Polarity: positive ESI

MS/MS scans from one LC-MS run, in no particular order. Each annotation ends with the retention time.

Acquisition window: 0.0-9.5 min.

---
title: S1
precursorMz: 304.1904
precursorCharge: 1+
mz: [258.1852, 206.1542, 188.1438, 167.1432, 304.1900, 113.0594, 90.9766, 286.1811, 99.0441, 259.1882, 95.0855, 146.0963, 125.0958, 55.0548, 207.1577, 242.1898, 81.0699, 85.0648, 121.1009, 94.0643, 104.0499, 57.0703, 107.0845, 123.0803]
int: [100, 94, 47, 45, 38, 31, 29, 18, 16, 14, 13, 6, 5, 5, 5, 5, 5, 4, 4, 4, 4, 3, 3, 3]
ann: ["C17H24NO+ (loss of CH2O2)", "C13H20NO+ (loss of C5H6O2)", "C13H18N+", "C11H19O+", "C18H26NO3+ (precursor)", "C6H9O2+", null, "C18H24NO2+ (loss of H2O)", "C5H7O2+", null, "C7H11+", "C10H12N+", "C8H13O+", "C4H7+", null, "C17H24N+ (loss of CH2O3)", "C6H9+", "C5H9O+", null, null, null, null, null, null]
Result: Ion formula C18H26NO3+; adduct and structure open. RT 5.1 min.

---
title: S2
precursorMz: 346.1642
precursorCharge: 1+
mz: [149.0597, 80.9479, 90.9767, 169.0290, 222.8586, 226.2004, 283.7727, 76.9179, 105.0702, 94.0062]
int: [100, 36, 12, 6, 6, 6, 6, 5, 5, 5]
ann: ["C9H9O2+", null, null, null, null, null, null, null, "C8H9+", null]
Result: Likely formula C19H20O5 ([M+NH4]+, ion C19H24NO5+). RT 5.8 min.
Candidates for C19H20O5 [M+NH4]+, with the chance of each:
- 3-(2-benzoyloxyethoxy)propyl benzoate, O=C(OCCCOCCOC(=O)c1ccccc1)c1ccccc1 29%
- 2-(2-benzoyloxypropoxy)ethyl benzoate, CC(COCCOC(=O)c1ccccc1)OC(=O)c1ccccc1 20%
- 2-(1-benzoyloxypropan-2-yloxy)ethyl benzoate, CC(COC(=O)c1ccccc1)OCCOC(=O)c1ccccc1 6%
- other 45%

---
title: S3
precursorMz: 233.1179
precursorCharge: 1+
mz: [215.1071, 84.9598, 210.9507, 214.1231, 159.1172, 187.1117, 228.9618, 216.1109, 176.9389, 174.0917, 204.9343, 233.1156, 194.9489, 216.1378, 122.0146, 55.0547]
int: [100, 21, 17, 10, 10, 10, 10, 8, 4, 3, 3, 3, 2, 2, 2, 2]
ann: ["C14H15O2+ (loss of H2O)", null, null, null, "C12H15+ (loss of C2H2O3)", "C13H15O+ (loss of CH2O2)", null, null, null, null, null, "C14H17O3+ (precursor)", null, null, null, null]
Result: Likely formula C14H16O3 ([M+H]+, ion C14H17O3+). RT 4.3 min.

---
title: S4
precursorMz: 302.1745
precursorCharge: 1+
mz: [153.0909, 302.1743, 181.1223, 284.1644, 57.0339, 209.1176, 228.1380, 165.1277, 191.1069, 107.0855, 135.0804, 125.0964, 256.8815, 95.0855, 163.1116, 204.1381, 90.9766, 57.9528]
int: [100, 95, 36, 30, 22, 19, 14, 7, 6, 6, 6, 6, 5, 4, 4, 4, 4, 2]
ann: ["C9H13O2+", "C18H24NO3+ (precursor)", "C11H17O2+", "C18H22NO2+ (loss of H2O)", "C3H5O+", "C12H17O3+ (loss of C6H7N)", "C15H18NO+ (loss of C3H6O2)", "C11H17O+", "C12H15O2+", "C8H11+", "C9H11O+", "C8H13O+", null, "C7H11+", "C11H15O+", "C13H18NO+ (loss of C5H6O2)", null, null]
Result: Ion formula C18H24NO3+; adduct and structure open. RT 5.4 min.

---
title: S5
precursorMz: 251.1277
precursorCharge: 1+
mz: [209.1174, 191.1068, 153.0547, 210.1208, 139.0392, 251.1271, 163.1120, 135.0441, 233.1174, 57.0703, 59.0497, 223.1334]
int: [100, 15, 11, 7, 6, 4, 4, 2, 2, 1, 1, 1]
ann: ["C12H17O3+ (loss of C2H2O)", "C12H15O2+ (loss of C2H4O2)", "C8H9O3+ (loss of C6H10O)", null, "C7H7O3+", "C14H19O4+ (precursor)", "C11H15O+ (loss of C3H4O3)", null, null, null, null, null]
Result: Ion formula C14H19O4+; adduct and structure open. RT 4.5 min.

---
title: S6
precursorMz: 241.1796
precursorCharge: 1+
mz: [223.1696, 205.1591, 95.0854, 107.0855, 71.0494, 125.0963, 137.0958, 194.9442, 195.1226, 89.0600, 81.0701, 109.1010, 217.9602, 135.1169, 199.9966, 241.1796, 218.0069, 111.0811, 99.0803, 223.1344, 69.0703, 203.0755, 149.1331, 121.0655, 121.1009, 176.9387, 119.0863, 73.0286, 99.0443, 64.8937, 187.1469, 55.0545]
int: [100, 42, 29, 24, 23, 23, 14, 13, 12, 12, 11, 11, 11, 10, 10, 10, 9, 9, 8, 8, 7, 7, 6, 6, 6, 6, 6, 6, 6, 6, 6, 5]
ann: ["C14H23O2+ (loss of H2O)", "C14H21O+ (loss of 2 H2O)", "C7H11+", "C8H11+", "C4H7O+", "C8H13O+", "C9H13O+", null, null, null, "C6H9+", "C8H13+", null, "C10H15+", null, "C14H25O3+ (precursor)", null, "C7H11O+", "C6H11O+", null, "C5H9+", null, "C11H17+ (loss of C3H8O3)", "C8H9O+", "C9H13+", null, "C9H11+", "C3H5O2+", "C5H7O2+", null, null, "C4H7+"]
Result: Likely formula C14H24O3 ([M+H]+, ion C14H25O3+). RT 3.8 min.

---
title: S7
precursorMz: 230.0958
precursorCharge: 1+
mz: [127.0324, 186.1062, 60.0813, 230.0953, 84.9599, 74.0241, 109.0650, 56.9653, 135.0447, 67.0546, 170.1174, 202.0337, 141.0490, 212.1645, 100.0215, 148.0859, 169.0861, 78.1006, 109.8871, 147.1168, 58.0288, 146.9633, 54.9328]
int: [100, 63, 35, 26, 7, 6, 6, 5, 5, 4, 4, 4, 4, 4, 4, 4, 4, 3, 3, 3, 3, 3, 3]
ann: ["C5H7N2S+", "C8H16N3S+ (loss of CO2)", "C3H10N+", "C9H16N3O2S+ (precursor)", null, "C2H4NO2+", "C7H9O+", null, "C8H7O2+ (loss of CH9N3S)", "C5H7+", "C9H16NO2+ (loss of N2S)", null, null, null, null, null, null, null, null, null, null, null, null]
Result: Ion formula C9H16N3O2S+; adduct and structure open. Likely class: Carboxylic acids and derivatives. RT 3.4 min.

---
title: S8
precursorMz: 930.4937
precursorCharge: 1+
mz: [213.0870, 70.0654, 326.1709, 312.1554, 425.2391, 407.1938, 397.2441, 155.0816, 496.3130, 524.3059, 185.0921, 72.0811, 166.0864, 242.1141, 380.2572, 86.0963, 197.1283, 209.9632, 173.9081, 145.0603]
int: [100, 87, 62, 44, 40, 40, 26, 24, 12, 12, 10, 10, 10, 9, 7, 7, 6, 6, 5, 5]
ann: ["C9H13N2O4+", "C4H8N+", "C15H24N3O5+", "C14H22N3O5+", null, null, null, "C7H11N2O2+", null, null, "C8H13N2O3+", "C4H10N+", "C9H12NO2+", null, null, "C5H12N+", "C10H17N2O2+", null, null, "C5H9N2O3+"]
Result: Likely formula C44H67N9O13 ([M+H]+, ion C44H68N9O13+). RT 3.5 min.

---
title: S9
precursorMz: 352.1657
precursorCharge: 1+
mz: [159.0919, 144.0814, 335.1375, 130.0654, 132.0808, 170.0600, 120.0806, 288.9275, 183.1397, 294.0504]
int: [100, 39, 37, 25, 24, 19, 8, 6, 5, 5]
ann: ["C10H11N2+ tryptophan immonium", "C10H10N+", null, "C9H8N+ indolylmethyl (quinolinium)", "C9H10N+ (*Cc1c[nH]c2ccccc12)", "C11H8NO+", "C8H10N+ phenylalanine immonium", null, null, null]
Result: [M+H]+ of Trp-Phe (C20H21N3O3); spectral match. NC(Cc1c[nH]c2ccccc12)C(=O)NC(Cc1ccccc1)C(=O)O. RT 3.2 min.

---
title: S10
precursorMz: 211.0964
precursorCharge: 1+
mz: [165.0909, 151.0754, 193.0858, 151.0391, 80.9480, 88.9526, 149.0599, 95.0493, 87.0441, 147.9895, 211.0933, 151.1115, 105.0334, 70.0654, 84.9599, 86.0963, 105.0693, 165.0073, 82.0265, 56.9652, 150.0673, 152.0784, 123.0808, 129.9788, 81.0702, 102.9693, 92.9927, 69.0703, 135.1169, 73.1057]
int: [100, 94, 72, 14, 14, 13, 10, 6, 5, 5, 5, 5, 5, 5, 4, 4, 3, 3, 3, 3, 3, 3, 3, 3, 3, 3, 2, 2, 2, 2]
ann: ["C10H13O2+ (loss of CH2O2)", "C9H11O2+ (loss of C2H4O2)", "C11H13O3+ (loss of H2O)", "C8H7O3+ (loss of C3H8O)", null, null, "C9H9O2+ (loss of C2H6O2)", "C6H7O+", "C4H7O2+", null, null, null, "C7H5O+", null, null, null, null, null, null, null, null, null, null, null, null, null, null, null, null, null]
Result: Likely formula C11H14O4 ([M+H]+, ion C11H15O4+). Likely class: Phenylpropanoic acids. RT 3.9 min.
Candidates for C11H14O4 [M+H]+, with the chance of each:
- COc1ccc(CCC(=O)O)cc1OC 30%
- 3-(3,5-dimethoxyphenyl)propanoic acid, COc1cc(CCC(=O)O)cc(OC)c1 8%
- other 62%
